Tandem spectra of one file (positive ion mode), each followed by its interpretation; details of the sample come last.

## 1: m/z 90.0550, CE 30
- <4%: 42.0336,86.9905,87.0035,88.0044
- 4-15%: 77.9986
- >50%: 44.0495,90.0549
Likely formula C3H7NO2 ([M+H]+, ion C3H8NO2+). Retention 4.1 min.
Structure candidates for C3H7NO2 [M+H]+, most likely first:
Alanine, CC(N)C(=O)O, p=29%
Sarcosine, CNCC(=O)O, p=12%
other, p=59%

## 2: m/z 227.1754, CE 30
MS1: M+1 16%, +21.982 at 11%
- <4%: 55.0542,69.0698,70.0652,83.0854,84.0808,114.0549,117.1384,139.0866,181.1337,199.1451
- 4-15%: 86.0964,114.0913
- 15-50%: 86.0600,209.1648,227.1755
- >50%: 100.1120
Fragment formulas: 209.1648 C12H21N2O+, 100.1120 C6H14N+, 86.0964 C5H12N+, 86.0600 C4H8NO+. The ion is C12H23N2O2+. Retention 4.1 min.

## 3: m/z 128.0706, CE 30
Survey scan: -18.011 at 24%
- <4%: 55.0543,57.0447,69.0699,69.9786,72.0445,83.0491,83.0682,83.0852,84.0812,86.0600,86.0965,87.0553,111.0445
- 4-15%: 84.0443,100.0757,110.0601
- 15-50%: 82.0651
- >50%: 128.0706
Fragments: 110.0601 C6H8NO+, 100.0757 C5H10NO+, 84.0443 C4H6NO+, 82.0651 C5H8N+. The ion is C6H10NO2+. Retention 4.1 min.

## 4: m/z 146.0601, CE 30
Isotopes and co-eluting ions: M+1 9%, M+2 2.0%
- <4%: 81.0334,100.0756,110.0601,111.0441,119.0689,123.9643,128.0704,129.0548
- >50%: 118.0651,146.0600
The ion is C9H8NO+. Retention 4.1 min.

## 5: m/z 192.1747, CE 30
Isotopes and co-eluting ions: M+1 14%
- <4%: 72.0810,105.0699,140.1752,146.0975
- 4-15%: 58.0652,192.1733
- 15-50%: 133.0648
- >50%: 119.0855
Peaks explained: 119.0855 C9H11+, 58.0652 C3H8N+. The ion is C13H22N+. Retention 4.1 min.

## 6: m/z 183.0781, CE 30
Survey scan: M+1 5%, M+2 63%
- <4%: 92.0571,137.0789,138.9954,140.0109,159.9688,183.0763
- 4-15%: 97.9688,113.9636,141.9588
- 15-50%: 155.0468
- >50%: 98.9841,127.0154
Main product ions: 155.0468 C4H12O4P+, 127.0154 C2H8O4P+, 98.9841 H4O4P+. [M+H]+ of C6H15O4P: Triethyl phosphate, CCOP(=O)(OCC)OCC. Retention 4.2 min.
Structure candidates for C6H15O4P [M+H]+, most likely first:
Triethyl phosphate, CCOP(=O)(OCC)OCC, p=97%
other, p=3%

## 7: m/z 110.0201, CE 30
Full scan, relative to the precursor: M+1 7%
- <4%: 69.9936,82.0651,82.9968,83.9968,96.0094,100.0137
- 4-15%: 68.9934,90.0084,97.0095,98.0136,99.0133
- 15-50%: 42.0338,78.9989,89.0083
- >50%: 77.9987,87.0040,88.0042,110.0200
Unassigned. Retention 4.0 min.

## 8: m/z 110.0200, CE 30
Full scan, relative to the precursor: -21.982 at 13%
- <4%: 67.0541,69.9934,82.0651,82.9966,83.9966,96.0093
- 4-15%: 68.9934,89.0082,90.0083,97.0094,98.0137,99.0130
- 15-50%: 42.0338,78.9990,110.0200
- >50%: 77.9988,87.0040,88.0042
Unknown. Retention 4.0 min.

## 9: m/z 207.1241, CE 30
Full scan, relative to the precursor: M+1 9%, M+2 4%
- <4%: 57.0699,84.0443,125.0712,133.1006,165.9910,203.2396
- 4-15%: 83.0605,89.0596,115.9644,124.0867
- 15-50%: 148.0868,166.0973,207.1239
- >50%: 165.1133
Fragment formulas: 166.0973 C8H12N3O+, 165.1133 C8H13N4+. The ion is C10H15N4O+. Retention 4.1 min.

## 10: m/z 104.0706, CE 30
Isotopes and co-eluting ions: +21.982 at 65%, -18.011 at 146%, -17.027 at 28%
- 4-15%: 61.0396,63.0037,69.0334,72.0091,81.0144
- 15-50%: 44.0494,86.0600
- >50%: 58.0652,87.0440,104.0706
Fragment formulas: 87.0440 C4H7O2+, 86.0600 C4H8NO+, 58.0652 C3H8N+, 44.0494 C2H6N+. Likely formula C4H9NO2 ([M+H]+, ion C4H10NO2+). Retention 4.1 min.
Structure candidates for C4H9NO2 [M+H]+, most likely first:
gamma-Aminobutyric acid, NCCCC(=O)O, p=19%
other, p=81%

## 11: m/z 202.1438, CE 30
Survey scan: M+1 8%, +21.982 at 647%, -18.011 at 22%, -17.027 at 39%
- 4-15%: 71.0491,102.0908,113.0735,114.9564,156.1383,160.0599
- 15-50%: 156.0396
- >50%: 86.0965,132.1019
Fragments: 156.1383 C9H18NO+, 132.1019 C6H14NO2+, 102.0908 C5H12NO+, 86.0965 C5H12N+, 71.0491 C4H7O+. Likely formula C10H19NO3 ([M+H]+, ion C10H20NO3+). Retention 4.2 min.

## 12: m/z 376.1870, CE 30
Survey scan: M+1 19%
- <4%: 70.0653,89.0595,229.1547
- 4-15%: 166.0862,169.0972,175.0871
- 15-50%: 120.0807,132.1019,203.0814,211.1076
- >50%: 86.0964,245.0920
Fragments: 245.0920 C13H13N2O3+, 86.0964 C5H12N+. The ion is C19H26N3O5+. Retention 4.0 min.

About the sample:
Source: Lacticaseibacillus casei
Instrument: Thermo Orbitrap Exploris 120
This injection: treatment: hydrogen peroxide oxidative stress; method: positive ion mode, reversed phase; material: bacterial cells; time: 2 hours; genotype: evolved strain; medium: MRS; dose: 1.5 mM
Study: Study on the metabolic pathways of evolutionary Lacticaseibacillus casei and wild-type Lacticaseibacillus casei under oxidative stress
